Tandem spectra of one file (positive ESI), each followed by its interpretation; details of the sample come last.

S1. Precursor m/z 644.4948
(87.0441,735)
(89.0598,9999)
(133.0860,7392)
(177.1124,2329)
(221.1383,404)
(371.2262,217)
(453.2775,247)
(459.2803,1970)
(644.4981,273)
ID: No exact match. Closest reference: Polidocanol, CCCCCCCCCCCCOCCOCCOCCOCCOCCOCCOCCOCCOCCO ([M+NH4]+ 600.4681), shifted by +44.0262 (+C2H4O). Likely C32H66O11, observed as [M+NH4]+. The formula is firmer than the structure. Retention time: 5.2 min.
Peak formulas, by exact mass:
- m/z 87.0441 C4H7O2+
- m/z 89.0598 C4H9O2+
- m/z 133.0860 C6H13O3+
- m/z 177.1124 C8H17O4+
- m/z 221.1383 C10H21O5+
- m/z 459.2803 C20H43O11+
- m/z 644.4981 C32H70NO11+ precursor

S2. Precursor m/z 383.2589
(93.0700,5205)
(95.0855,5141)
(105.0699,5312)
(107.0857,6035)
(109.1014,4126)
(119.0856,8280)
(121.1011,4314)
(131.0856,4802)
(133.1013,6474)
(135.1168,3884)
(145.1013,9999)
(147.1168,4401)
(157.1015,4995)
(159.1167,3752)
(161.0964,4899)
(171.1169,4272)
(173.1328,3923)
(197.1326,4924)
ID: Composition C25H35O3+; not identified further. Class: Prenol lipids. Retention time: 5.2 min.
Peak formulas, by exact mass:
- m/z 93.0700 C7H9+
- m/z 95.0855 C7H11+
- m/z 105.0699 C8H9+
- m/z 107.0857 C8H11+
- m/z 109.1014 C8H13+
- m/z 119.0856 C9H11+
- m/z 121.1011 C9H13+
- m/z 131.0856 C10H11+
- m/z 133.1013 C10H13+
- m/z 135.1168 C10H15+
- m/z 145.1013 C11H13+
- m/z 147.1168 C11H15+
- m/z 157.1015 C12H13+
- m/z 159.1167 C12H15+
- m/z 161.0964 C11H13O+
- m/z 171.1169 C13H15+
- m/z 173.1328 C13H17+
- m/z 197.1326 C15H17+

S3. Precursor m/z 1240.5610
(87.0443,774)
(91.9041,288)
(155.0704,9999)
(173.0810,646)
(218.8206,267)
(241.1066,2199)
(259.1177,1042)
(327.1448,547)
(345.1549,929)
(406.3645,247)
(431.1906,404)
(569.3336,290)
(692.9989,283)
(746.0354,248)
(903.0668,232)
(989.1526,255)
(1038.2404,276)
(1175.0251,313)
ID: Likely formula C56H86O29 ([M+NH4]+, ion C56H90NO29+). Retention time: 5.3 min.
Ranked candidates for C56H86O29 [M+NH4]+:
- CC(O)CC(=O)OC(C)CC(=O)OC(C)CC(=O)OC(C)CC(=O)OC(C)CC(=O)OC(C)CC(=O)OC(C)CC(=O)OC(C)CC(=O)OC(C)CC(=O)OC(C)CC(=O)OC(C)CC(=O)OC(C)CC(=O)OC(C)CC(=O)OC(C)CC(=O)O (in silico), p=0.21
- something else, p=0.79
Peak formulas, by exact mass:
- m/z 87.0443 C4H7O2+
- m/z 155.0704 C8H11O3+
- m/z 173.0810 C8H13O4+
- m/z 241.1066 C12H17O5+
- m/z 259.1177 C12H19O6+
- m/z 327.1448 C16H23O7+
- m/z 345.1549 C16H25O8+
- m/z 431.1906 C20H31O10+

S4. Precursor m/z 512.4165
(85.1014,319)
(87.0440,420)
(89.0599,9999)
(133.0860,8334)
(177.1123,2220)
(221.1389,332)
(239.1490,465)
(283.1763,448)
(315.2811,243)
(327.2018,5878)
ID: Likely formula C26H54O8 ([M+NH4]+, ion C26H58NO8+). Class: Organooxygen compounds. Retention time: 5.3 min.
Ranked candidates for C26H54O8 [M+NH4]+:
- Dodecylheptaglycol, CCCCCCCCCCCCOCCOCCOCCOCCOCCOCCOCCO, p=0.30
- CCCCCCCCCCC(C)OCCOCCOCCOCCOCCOCCOCCO (in silico), p=0.05
- something else, p=0.65
Peak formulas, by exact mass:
- m/z 87.0440 C4H7O2+
- m/z 89.0599 C4H9O2+
- m/z 133.0860 C6H13O3+
- m/z 177.1123 C8H17O4+
- m/z 239.1490 C10H23O6+
- m/z 283.1763 C12H27O7+
- m/z 327.2018 C14H31O8+

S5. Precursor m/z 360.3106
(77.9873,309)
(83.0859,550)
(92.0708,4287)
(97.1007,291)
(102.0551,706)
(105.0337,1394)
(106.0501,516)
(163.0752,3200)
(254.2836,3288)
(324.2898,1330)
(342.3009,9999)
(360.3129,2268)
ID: Likely formula C20H41NO4 ([M+H]+, ion C20H42NO4+). Retention time: 5.4 min.
Peak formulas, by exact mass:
- m/z 83.0859 C6H11+
- m/z 92.0708 C3H10NO2+
- m/z 102.0551 C4H8NO2+
- m/z 105.0337 C7H5O+
- m/z 106.0501 C3H8NO3+
- m/z 254.2836 C17H36N+
- m/z 324.2898 C20H38NO2+
- m/z 342.3009 C20H40NO3+
- m/z 360.3129 C20H42NO4+ precursor

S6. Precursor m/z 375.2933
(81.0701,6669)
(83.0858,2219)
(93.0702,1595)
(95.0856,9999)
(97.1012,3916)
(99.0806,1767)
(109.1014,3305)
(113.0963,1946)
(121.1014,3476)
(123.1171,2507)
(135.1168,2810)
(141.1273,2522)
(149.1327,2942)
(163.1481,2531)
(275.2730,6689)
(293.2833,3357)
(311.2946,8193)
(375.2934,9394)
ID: Tentative composition C21H43O3S+. Retention time: 5.4 min.
Peak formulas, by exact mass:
- m/z 81.0701 C6H9+
- m/z 83.0858 C6H11+
- m/z 93.0702 C7H9+
- m/z 95.0856 C7H11+
- m/z 97.1012 C7H13+
- m/z 99.0806 C6H11O+
- m/z 109.1014 C8H13+
- m/z 113.0963 C7H13O+
- m/z 121.1014 C9H13+
- m/z 123.1171 C9H15+
- m/z 135.1168 C10H15+
- m/z 141.1273 C9H17O+
- m/z 149.1327 C11H17+
- m/z 163.1481 C12H19+
- m/z 275.2730 C20H35+
- m/z 293.2833 C20H37O+
- m/z 311.2946 C20H39O2+
- m/z 375.2934 C21H43O3S+ precursor

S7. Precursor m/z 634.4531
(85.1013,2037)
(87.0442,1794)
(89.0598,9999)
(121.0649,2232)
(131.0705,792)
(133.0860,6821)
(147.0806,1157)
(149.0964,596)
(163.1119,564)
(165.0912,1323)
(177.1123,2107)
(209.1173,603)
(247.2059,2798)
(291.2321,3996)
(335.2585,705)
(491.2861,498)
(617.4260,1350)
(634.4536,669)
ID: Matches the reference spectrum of Nonoxynol-9. Formula C33H60O10, ion [M+NH4]+, structure CCCCCCCCCc1ccc(OCCOCCOCCOCCOCCOCCOCCOCCOCCO)cc1. Regioisomers cannot be ruled out by MS2. Belongs to Benzenoids > Phenol ethers. Retention time: 5.5 min.
Peak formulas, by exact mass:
- m/z 85.1013 C6H13+ (*CCCCCC)
- m/z 87.0442 C4H7O2+
- m/z 89.0598 C4H9O2+ (*CCOCCO)
- m/z 121.0649 C8H9O+
- m/z 131.0705 C6H11O3+
- m/z 133.0860 C6H13O3+ (*CCOCCOCCO)
- m/z 147.0806 C10H11O+
- m/z 149.0964 C10H13O+
- m/z 163.1119 C11H15O+
- m/z 165.0912 C10H13O2+
- m/z 177.1123 C8H17O4+ (*CCOCCOCCOCCO)
- m/z 209.1173 C12H17O3+
- m/z 247.2059 C17H27O+ (*CCOc1ccc(CCCCCCCCC)cc1)
- m/z 291.2321 C19H31O2+ (*CCOCCOc1ccc(CCCCCCCCC)cc1)
- m/z 335.2585 C21H35O3+ (*CCOCCOCCOc1ccc(CCCCCCCCC)cc1)
- m/z 491.2861 C24H43O10+ (*c1ccc(OCCOCCOCCOCCOCCOCCOCCOCCOCCO)cc1)
- m/z 617.4260 C33H61O10+
- m/z 634.4536 C33H64NO10+ precursor

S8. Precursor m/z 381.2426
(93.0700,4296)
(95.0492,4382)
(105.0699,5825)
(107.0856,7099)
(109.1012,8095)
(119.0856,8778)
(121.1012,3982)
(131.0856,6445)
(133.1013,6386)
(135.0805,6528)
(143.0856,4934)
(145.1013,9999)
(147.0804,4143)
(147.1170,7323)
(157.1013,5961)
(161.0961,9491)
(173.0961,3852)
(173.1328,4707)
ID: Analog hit: Drospirenone | CC12CCC(=O)C=C1C1CC1C1C2CCC2(C)C1C1CC1C21CCC(=O)O1 | [M+H]+ | delta +14.0157 | +CH2. Formula C25H32O3, [M+H]+. The link is tentative. Retention time: 5.5 min.
Peak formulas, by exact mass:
- m/z 93.0700 C7H9+
- m/z 95.0492 C6H7O+
- m/z 105.0699 C8H9+
- m/z 107.0856 C8H11+
- m/z 109.1012 C8H13+
- m/z 119.0856 C9H11+
- m/z 121.1012 C9H13+
- m/z 131.0856 C10H11+
- m/z 133.1013 C10H13+
- m/z 135.0805 C9H11O+
- m/z 143.0856 C11H11+
- m/z 145.1013 C11H13+
- m/z 147.0804 C10H11O+
- m/z 147.1170 C11H15+
- m/z 157.1013 C12H13+
- m/z 161.0961 C11H13O+
- m/z 173.0961 C12H13O+
- m/z 173.1328 C13H17+

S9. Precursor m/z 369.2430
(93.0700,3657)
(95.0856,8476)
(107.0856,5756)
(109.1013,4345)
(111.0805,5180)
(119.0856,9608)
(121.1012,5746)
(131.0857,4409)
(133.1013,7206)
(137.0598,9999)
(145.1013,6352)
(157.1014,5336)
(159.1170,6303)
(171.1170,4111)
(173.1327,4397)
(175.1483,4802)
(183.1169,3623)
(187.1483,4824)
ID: Composition C24H33O3+; not identified further. Retention time: 5.5 min.
Peak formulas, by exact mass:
- m/z 93.0700 C7H9+
- m/z 95.0856 C7H11+
- m/z 107.0856 C8H11+
- m/z 109.1013 C8H13+
- m/z 111.0805 C7H11O+
- m/z 119.0856 C9H11+
- m/z 121.1012 C9H13+
- m/z 131.0857 C10H11+
- m/z 133.1013 C10H13+
- m/z 137.0598 C8H9O2+
- m/z 145.1013 C11H13+
- m/z 157.1014 C12H13+
- m/z 159.1170 C12H15+
- m/z 171.1170 C13H15+
- m/z 173.1327 C13H17+
- m/z 175.1483 C13H19+
- m/z 183.1169 C14H15+
- m/z 187.1483 C14H19+

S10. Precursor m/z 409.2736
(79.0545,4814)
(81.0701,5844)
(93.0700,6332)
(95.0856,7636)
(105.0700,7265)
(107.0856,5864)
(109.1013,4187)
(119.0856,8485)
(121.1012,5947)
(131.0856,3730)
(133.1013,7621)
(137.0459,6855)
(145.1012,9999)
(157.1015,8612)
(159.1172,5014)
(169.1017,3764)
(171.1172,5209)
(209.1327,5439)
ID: Composition C27H37O3+; not identified further. Retention time: 5.5 min.
Peak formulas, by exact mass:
- m/z 79.0545 C6H7+
- m/z 81.0701 C6H9+
- m/z 93.0700 C7H9+
- m/z 95.0856 C7H11+
- m/z 105.0700 C8H9+
- m/z 107.0856 C8H11+
- m/z 109.1013 C8H13+
- m/z 119.0856 C9H11+
- m/z 121.1012 C9H13+
- m/z 131.0856 C10H11+
- m/z 133.1013 C10H13+
- m/z 145.1012 C11H13+
- m/z 157.1015 C12H13+
- m/z 159.1172 C12H15+
- m/z 169.1017 C13H13+
- m/z 171.1172 C13H15+
- m/z 209.1327 C16H17+

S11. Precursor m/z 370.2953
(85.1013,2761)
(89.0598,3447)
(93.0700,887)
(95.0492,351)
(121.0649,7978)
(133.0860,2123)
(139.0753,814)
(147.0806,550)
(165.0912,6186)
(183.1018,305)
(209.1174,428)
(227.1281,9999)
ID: Likely formula C21H36O4 ([M+NH4]+, ion C21H40NO4+). Class: Phenol ethers. Retention time: 5.6 min.
Ranked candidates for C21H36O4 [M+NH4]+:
- CCCCCCC(C)(C)c1ccc(OCCOCCOCCO)cc1, p=0.29
- something else, p=0.71
Peak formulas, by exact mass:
- m/z 85.1013 C6H13+
- m/z 93.0700 C7H9+
- m/z 121.0649 C8H9O+
- m/z 139.0753 C8H11O2+
- m/z 147.0806 C10H11O+
- m/z 165.0912 C10H13O2+
- m/z 227.1281 C12H19O4+

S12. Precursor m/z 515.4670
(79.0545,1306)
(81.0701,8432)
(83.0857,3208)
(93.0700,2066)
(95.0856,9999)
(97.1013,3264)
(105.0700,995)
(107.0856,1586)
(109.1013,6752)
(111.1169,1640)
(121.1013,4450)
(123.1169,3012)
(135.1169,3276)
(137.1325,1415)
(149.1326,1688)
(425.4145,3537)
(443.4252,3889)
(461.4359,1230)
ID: Likely formula C31H62O5 ([M+H]+, ion C31H63O5+). Retention time: 5.7 min.
Ranked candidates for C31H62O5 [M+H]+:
- 2-[2,2,3,3-tetrakis(2-hydroxyethyl)cyclohenicosyl]ethanol, OCCC1CCCCCCCCCCCCCCCCCCC(CCO)(CCO)C1(CCO)CCO, p=0.12
- [2,2,3,3-tetrakis(hydroxymethyl)cyclohexacosyl]methanol, OCC1CCCCCCCCCCCCCCCCCCCCCCCC(CO)(CO)C1(CO)CO, p=0.06
- something else, p=0.82
Peak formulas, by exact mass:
- m/z 79.0545 C6H7+
- m/z 81.0701 C6H9+
- m/z 83.0857 C6H11+
- m/z 93.0700 C7H9+
- m/z 95.0856 C7H11+
- m/z 97.1013 C7H13+
- m/z 105.0700 C8H9+
- m/z 107.0856 C8H11+
- m/z 109.1013 C8H13+
- m/z 111.1169 C8H15+
- m/z 121.1013 C9H13+
- m/z 123.1169 C9H15+
- m/z 135.1169 C10H15+
- m/z 137.1325 C10H17+
- m/z 149.1326 C11H17+
- m/z 425.4145 C31H53+
- m/z 443.4252 C31H55O+
- m/z 461.4359 C31H57O2+

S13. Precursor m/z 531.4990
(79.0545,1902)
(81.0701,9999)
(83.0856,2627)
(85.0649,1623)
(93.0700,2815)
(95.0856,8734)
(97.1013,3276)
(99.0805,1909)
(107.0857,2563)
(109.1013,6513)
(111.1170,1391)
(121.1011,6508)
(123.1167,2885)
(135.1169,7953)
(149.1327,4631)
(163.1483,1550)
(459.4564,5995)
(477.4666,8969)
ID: Likely formula C32H66O5 ([M+H]+, ion C32H67O5+). Retention time: 5.8 min.
Peak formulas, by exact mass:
- m/z 79.0545 C6H7+
- m/z 81.0701 C6H9+
- m/z 83.0856 C6H11+
- m/z 85.0649 C5H9O+
- m/z 93.0700 C7H9+
- m/z 95.0856 C7H11+
- m/z 97.1013 C7H13+
- m/z 99.0805 C6H11O+
- m/z 107.0857 C8H11+
- m/z 109.1013 C8H13+
- m/z 111.1170 C8H15+
- m/z 121.1011 C9H13+
- m/z 123.1167 C9H15+
- m/z 135.1169 C10H15+
- m/z 149.1327 C11H17+
- m/z 163.1483 C12H19+
- m/z 459.4564 C32H59O+
- m/z 477.4666 C32H61O2+

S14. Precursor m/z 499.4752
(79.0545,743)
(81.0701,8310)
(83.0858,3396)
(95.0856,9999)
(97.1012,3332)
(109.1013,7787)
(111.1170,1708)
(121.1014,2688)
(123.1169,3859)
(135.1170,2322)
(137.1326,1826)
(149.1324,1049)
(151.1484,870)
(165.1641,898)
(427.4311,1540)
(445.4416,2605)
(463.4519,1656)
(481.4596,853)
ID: Composition C31H63O4+; not identified further. Retention time: 5.8 min.
Peak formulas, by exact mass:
- m/z 79.0545 C6H7+
- m/z 81.0701 C6H9+
- m/z 83.0858 C6H11+
- m/z 95.0856 C7H11+
- m/z 97.1012 C7H13+
- m/z 109.1013 C8H13+
- m/z 111.1170 C8H15+
- m/z 121.1014 C9H13+
- m/z 123.1169 C9H15+
- m/z 135.1170 C10H15+
- m/z 137.1326 C10H17+
- m/z 149.1324 C11H17+
- m/z 151.1484 C11H19+
- m/z 165.1641 C12H21+
- m/z 427.4311 C31H55+
- m/z 445.4416 C31H57O+
- m/z 463.4519 C31H59O2+

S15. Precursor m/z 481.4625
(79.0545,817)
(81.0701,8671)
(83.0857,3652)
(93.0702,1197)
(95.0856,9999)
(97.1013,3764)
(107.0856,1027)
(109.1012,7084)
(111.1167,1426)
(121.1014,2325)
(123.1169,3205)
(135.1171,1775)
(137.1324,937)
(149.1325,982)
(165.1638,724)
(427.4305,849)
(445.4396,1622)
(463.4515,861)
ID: Composition C31H61O3+; not identified further. Retention time: 5.8 min.
Ranked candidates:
- 19,27-dimethyl-28-oxononacosanoic acid, CC(=O)C(C)CCCCCCCC(C)CCCCCCCCCCCCCCCCCC(=O)O as [M+H]+, p=0.06
- cyclohentriacontane-1,1,2,2-tetrol, OC1(O)CCCCCCCCCCCCCCCCCCCCCCCCCCCCCC1(O)O as [M+H-H2O]+, p=0.04
- something else, p=0.90
Peak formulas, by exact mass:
- m/z 79.0545 C6H7+
- m/z 81.0701 C6H9+
- m/z 83.0857 C6H11+
- m/z 93.0702 C7H9+
- m/z 95.0856 C7H11+
- m/z 97.1013 C7H13+
- m/z 107.0856 C8H11+
- m/z 109.1012 C8H13+
- m/z 111.1167 C8H15+
- m/z 121.1014 C9H13+
- m/z 123.1169 C9H15+
- m/z 135.1171 C10H15+
- m/z 137.1324 C10H17+
- m/z 149.1325 C11H17+
- m/z 165.1638 C12H21+
- m/z 427.4305 C31H55+
- m/z 445.4396 C31H57O+
- m/z 463.4515 C31H59O2+

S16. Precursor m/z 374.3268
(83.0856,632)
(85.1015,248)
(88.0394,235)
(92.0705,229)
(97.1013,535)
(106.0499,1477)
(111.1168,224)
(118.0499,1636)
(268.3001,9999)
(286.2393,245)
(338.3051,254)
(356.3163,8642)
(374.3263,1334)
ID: Likely formula C21H43NO4 ([M+H]+, ion C21H44NO4+). Retention time: 5.9 min.
Peak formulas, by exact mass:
- m/z 83.0856 C6H11+
- m/z 97.1013 C7H13+
- m/z 106.0499 C3H8NO3+
- m/z 118.0499 C4H8NO3+
- m/z 268.3001 C18H38N+
- m/z 356.3163 C21H42NO3+
- m/z 374.3263 C21H44NO4+ precursor

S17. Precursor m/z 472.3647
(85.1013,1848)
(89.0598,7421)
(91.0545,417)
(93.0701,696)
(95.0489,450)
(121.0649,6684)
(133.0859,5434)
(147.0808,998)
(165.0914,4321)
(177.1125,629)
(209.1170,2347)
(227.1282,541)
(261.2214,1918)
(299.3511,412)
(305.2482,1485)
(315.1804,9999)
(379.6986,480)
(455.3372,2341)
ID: Likely formula C26H46O6 ([M+NH4]+, ion C26H50NO6+). Class: Benzene and substituted derivatives. Retention time: 5.9 min.
Ranked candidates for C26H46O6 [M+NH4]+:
- CCCCCCCC(C)(C)c1ccc(OCCOCCOCCOCCOCCO)cc1 (in silico), p=0.07
- CCCCCCCCCCc1ccc(OCCOCCOCCOCCOCCO)cc1 (in silico), p=0.06
- something else, p=0.87
Peak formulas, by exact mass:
- m/z 85.1013 C6H13+
- m/z 91.0545 C7H7+
- m/z 93.0701 C7H9+
- m/z 95.0489 C6H7O+
- m/z 121.0649 C8H9O+
- m/z 147.0808 C10H11O+
- m/z 165.0914 C10H13O2+
- m/z 209.1170 C12H17O3+
- m/z 227.1282 C12H19O4+
- m/z 315.1804 C16H27O6+
- m/z 455.3372 C26H47O6+

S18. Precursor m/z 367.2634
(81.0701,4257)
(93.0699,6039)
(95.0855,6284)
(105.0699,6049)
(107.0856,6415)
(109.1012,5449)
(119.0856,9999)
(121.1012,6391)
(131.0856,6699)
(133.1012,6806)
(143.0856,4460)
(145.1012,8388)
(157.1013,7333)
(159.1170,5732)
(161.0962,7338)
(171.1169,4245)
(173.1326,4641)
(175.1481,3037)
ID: Composition C25H35O2+; not identified further. Class: Prenol lipids. Retention time: 5.9 min.
Ranked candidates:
- CC(C=O)=CC=CC=C(C)C=CC=C(C)C=CC1C(C)=CC(O)CC1(C)C as [M+H]+, p=0.19
- CC(C=O)=CC=CC=C(C)C=CC=C(C)C=CC1(O)C(C)(C)CCCC1(C)O as [M+H-H2O]+, p=0.08
- something else, p=0.73
Peak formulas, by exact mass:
- m/z 81.0701 C6H9+
- m/z 93.0699 C7H9+
- m/z 95.0855 C7H11+
- m/z 105.0699 C8H9+
- m/z 107.0856 C8H11+
- m/z 109.1012 C8H13+
- m/z 119.0856 C9H11+
- m/z 121.1012 C9H13+
- m/z 131.0856 C10H11+
- m/z 133.1012 C10H13+
- m/z 143.0856 C11H11+
- m/z 145.1012 C11H13+
- m/z 157.1013 C12H13+
- m/z 159.1170 C12H15+
- m/z 161.0962 C11H13O+
- m/z 171.1169 C13H15+
- m/z 173.1326 C13H17+
- m/z 175.1481 C13H19+

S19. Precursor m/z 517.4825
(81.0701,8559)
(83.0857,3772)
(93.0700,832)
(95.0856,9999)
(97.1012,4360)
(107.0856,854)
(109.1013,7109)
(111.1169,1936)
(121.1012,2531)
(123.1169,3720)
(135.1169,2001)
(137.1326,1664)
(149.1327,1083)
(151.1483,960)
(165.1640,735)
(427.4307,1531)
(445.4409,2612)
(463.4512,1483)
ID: Likely formula C31H64O5 ([M+H]+, ion C31H65O5+). Class: Fatty Acyls. Retention time: 5.9 min.
Peak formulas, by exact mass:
- m/z 81.0701 C6H9+
- m/z 83.0857 C6H11+
- m/z 93.0700 C7H9+
- m/z 95.0856 C7H11+
- m/z 97.1012 C7H13+
- m/z 107.0856 C8H11+
- m/z 109.1013 C8H13+
- m/z 111.1169 C8H15+
- m/z 121.1012 C9H13+
- m/z 123.1169 C9H15+
- m/z 135.1169 C10H15+
- m/z 137.1326 C10H17+
- m/z 149.1327 C11H17+
- m/z 151.1483 C11H19+
- m/z 165.1640 C12H21+
- m/z 427.4307 C31H55+
- m/z 445.4409 C31H57O+
- m/z 463.4512 C31H59O2+

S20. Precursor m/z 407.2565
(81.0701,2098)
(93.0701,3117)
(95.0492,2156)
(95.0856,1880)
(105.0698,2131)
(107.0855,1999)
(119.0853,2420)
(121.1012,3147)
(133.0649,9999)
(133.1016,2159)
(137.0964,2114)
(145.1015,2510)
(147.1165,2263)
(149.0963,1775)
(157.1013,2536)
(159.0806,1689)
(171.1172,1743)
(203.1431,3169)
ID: Likely formula C27H34O3 ([M+H]+, ion C27H35O3+). Retention time: 6.0 min.
Ranked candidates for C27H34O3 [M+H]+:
- CC(C=CC=O)=CC=CC=C(C)C=CC=C(C)C=CC1=C(C)C(=O)C(O)CC1(C)C, p=0.18
- something else, p=0.82
Peak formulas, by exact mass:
- m/z 81.0701 C6H9+
- m/z 93.0701 C7H9+
- m/z 95.0492 C6H7O+
- m/z 95.0856 C7H11+
- m/z 105.0698 C8H9+
- m/z 107.0855 C8H11+
- m/z 119.0853 C9H11+
- m/z 121.1012 C9H13+
- m/z 133.0649 C9H9O+
- m/z 133.1016 C10H13+
- m/z 137.0964 C9H13O+
- m/z 145.1015 C11H13+
- m/z 147.1165 C11H15+
- m/z 149.0963 C10H13O+
- m/z 157.1013 C12H13+
- m/z 159.0806 C11H11O+
- m/z 171.1172 C13H15+
- m/z 203.1431 C14H19O+

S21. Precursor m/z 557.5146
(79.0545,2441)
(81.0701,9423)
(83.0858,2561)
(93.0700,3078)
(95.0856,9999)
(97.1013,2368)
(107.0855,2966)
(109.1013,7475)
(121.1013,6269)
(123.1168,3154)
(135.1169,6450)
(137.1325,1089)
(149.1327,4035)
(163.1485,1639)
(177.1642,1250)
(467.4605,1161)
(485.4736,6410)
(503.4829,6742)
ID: Likely formula C34H68O5 ([M+H]+, ion C34H69O5+). Retention time: 6.0 min.
Ranked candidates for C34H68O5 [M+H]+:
- 2-[2,2,3,3-tetrakis(2-hydroxyethyl)cyclotetracosyl]ethanol, OCCC1CCCCCCCCCCCCCCCCCCCCCC(CCO)(CCO)C1(CCO)CCO, p=0.27
- cyclotetratriacontane-1,1,2,2,3-pentol, OC1CCCCCCCCCCCCCCCCCCCCCCCCCCCCCCCC(O)(O)C1(O)O, p=0.07
- [2,2,3,3-tetrakis(hydroxymethyl)cyclononacosyl]methanol, OCC1CCCCCCCCCCCCCCCCCCCCCCCCCCC(CO)(CO)C1(CO)CO, p=0.06
- something else, p=0.60
Peak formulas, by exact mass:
- m/z 79.0545 C6H7+
- m/z 81.0701 C6H9+
- m/z 83.0858 C6H11+
- m/z 93.0700 C7H9+
- m/z 95.0856 C7H11+
- m/z 97.1013 C7H13+
- m/z 107.0855 C8H11+
- m/z 109.1013 C8H13+
- m/z 121.1013 C9H13+
- m/z 123.1168 C9H15+
- m/z 135.1169 C10H15+
- m/z 137.1325 C10H17+
- m/z 149.1327 C11H17+
- m/z 163.1485 C12H19+
- m/z 177.1642 C13H21+
- m/z 467.4605 C34H59+
- m/z 485.4736 C34H61O+
- m/z 503.4829 C34H63O2+

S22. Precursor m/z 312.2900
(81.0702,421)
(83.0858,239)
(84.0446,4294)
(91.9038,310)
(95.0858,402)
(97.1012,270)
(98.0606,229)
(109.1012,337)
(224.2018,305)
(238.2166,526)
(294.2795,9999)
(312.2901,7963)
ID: Likely formula C19H37NO2 ([M+H]+, ion C19H38NO2+). Retention time: 6.1 min.
Peak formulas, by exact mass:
- m/z 81.0702 C6H9+
- m/z 84.0446 C4H6NO+
- m/z 95.0858 C7H11+
- m/z 238.2166 C15H28NO+
- m/z 294.2795 C19H36NO+
- m/z 312.2901 C19H38NO2+ precursor

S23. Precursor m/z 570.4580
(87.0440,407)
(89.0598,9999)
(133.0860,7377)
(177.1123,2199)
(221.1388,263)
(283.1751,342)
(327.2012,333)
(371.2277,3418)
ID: Likely formula C29H60O9 ([M+NH4]+, ion C29H64NO9+). Class: Organooxygen compounds. Retention time: 6.1 min.
Ranked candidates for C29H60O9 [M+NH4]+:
- CCCCCCCCCCCC(C)OCCOCCOCCOCCOCCOCCOCCOCCO, p=0.26
- CCCCCCCCCCCCCOCCOCCOCCOCCOCCOCCOCCOCCO, p=0.14
- CCCCCCCCCCC(CC)OCCOCCOCCOCCOCCOCCOCCOCCO (in silico), p=0.04
- CCCCCCC(CCCCCC)OCCOCCOCCOCCOCCOCCOCCOCCO (in silico), p=0.03
- something else, p=0.53
Peak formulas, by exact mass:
- m/z 87.0440 C4H7O2+
- m/z 89.0598 C4H9O2+
- m/z 133.0860 C6H13O3+
- m/z 177.1123 C8H17O4+
- m/z 371.2277 C16H35O9+

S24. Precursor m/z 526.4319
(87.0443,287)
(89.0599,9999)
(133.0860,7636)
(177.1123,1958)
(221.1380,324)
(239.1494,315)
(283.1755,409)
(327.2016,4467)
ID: Likely formula C27H56O8 ([M+NH4]+, ion C27H60NO8+). Class: Organooxygen compounds. Retention time: 6.1 min.
Ranked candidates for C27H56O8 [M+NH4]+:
- CCCCCCCCCCCCCOCCOCCOCCOCCOCCOCCOCCO, p=0.19
- CCCCCCCCCCCC(C)OCCOCCOCCOCCOCCOCCOCCO (in silico), p=0.10
- something else, p=0.71
Peak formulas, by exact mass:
- m/z 283.1755 C12H27O7+
- m/z 327.2016 C14H31O8+

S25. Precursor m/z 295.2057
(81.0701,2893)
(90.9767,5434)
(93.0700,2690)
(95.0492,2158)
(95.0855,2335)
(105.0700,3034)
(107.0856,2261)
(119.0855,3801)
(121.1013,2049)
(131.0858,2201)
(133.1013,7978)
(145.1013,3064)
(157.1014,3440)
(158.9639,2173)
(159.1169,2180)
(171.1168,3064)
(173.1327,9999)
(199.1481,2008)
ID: Composition C21H27O+; not identified further. Retention time: 6.1 min.
Peak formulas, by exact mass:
- m/z 81.0701 C6H9+
- m/z 93.0700 C7H9+
- m/z 95.0492 C6H7O+
- m/z 95.0855 C7H11+
- m/z 105.0700 C8H9+
- m/z 107.0856 C8H11+
- m/z 119.0855 C9H11+
- m/z 121.1013 C9H13+
- m/z 131.0858 C10H11+
- m/z 133.1013 C10H13+
- m/z 145.1013 C11H13+
- m/z 157.1014 C12H13+
- m/z 159.1169 C12H15+
- m/z 171.1168 C13H15+
- m/z 173.1327 C13H17+
- m/z 199.1481 C15H19+

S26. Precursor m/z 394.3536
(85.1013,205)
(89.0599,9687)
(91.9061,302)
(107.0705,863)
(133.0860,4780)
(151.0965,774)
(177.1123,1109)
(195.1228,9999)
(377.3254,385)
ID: Likely formula C21H44O5 ([M+NH4]+, ion C21H48NO5+). Class: Organooxygen compounds. Retention time: 6.2 min.
Ranked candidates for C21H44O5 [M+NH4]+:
- 2-[2-[2-(2-tridecoxyethoxy)ethoxy]ethoxy]ethanol, CCCCCCCCCCCCCOCCOCCOCCOCCO, p=0.13
- 2-[2-[2-(2-tridecan-7-yloxyethoxy)ethoxy]ethoxy]ethanol, CCCCCCC(CCCCCC)OCCOCCOCCOCCO, p=0.06
- CCCCCCCCCCCC(C)OCCOCCOCCOCCO (in silico), p=0.04
- something else, p=0.77
Peak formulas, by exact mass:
- m/z 107.0705 C4H11O3+
- m/z 151.0965 C6H15O4+
- m/z 195.1228 C8H19O5+

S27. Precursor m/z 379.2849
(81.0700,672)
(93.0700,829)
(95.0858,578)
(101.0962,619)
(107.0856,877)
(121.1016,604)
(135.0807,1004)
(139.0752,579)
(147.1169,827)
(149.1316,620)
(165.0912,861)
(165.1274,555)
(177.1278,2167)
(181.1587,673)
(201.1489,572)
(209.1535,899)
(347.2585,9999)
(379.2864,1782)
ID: Composition C23H39O4+; not identified further. Retention time: 6.2 min.
Peak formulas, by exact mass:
- m/z 81.0700 C6H9+
- m/z 93.0700 C7H9+
- m/z 95.0858 C7H11+
- m/z 101.0962 C6H13O+
- m/z 107.0856 C8H11+
- m/z 121.1016 C9H13+
- m/z 135.0807 C9H11O+
- m/z 139.0752 C8H11O2+
- m/z 147.1169 C11H15+
- m/z 165.0912 C10H13O2+
- m/z 165.1274 C11H17O+
- m/z 177.1278 C12H17O+
- m/z 181.1587 C12H21O+
- m/z 201.1489 C11H21O3+
- m/z 209.1535 C13H21O2+
- m/z 347.2585 C22H35O3+
- m/z 379.2864 C23H39O4+ precursor

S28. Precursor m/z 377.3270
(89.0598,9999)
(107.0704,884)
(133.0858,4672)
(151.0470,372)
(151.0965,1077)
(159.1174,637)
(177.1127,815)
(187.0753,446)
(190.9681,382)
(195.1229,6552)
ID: Likely formula C21H44O5 ([M+H]+, ion C21H45O5+). Retention time: 6.2 min.
Ranked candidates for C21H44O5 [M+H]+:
- 2-[2-[2-(2-tridecoxyethoxy)ethoxy]ethoxy]ethanol, CCCCCCCCCCCCCOCCOCCOCCOCCO, p=0.46
- 2-[2-[2-[2-(11-methyldodecoxy)ethoxy]ethoxy]ethoxy]ethanol, CC(C)CCCCCCCCCCOCCOCCOCCOCCO, p=0.03
- something else, p=0.51
Peak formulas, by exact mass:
- m/z 107.0704 C4H11O3+
- m/z 151.0965 C6H15O4+
- m/z 159.1174 C12H15+
- m/z 195.1229 C8H19O5+

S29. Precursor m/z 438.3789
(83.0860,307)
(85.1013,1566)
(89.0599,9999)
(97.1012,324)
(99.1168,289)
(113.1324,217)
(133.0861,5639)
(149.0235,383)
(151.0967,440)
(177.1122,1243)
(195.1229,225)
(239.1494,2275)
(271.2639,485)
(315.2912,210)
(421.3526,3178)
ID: Likely formula C23H48O6 ([M+NH4]+, ion C23H52NO6+). Class: Organooxygen compounds. Retention time: 6.4 min.
Ranked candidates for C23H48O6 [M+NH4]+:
- 2-[2-[2-[2-(2-tridecoxyethoxy)ethoxy]ethoxy]ethoxy]ethanol, CCCCCCCCCCCCCOCCOCCOCCOCCOCCO, p=0.30
- something else, p=0.70
Peak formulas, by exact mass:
- m/z 85.1013 C6H13+
- m/z 151.0967 C6H15O4+
- m/z 239.1494 C10H23O6+
- m/z 421.3526 C23H49O6+

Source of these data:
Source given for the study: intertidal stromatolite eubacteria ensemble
Acquired on: Q Exactive
Preparation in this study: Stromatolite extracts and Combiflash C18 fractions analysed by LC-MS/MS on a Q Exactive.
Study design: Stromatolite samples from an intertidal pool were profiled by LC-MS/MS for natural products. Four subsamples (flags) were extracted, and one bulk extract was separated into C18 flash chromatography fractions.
Sample metadata: setting: intertidal pool
Title: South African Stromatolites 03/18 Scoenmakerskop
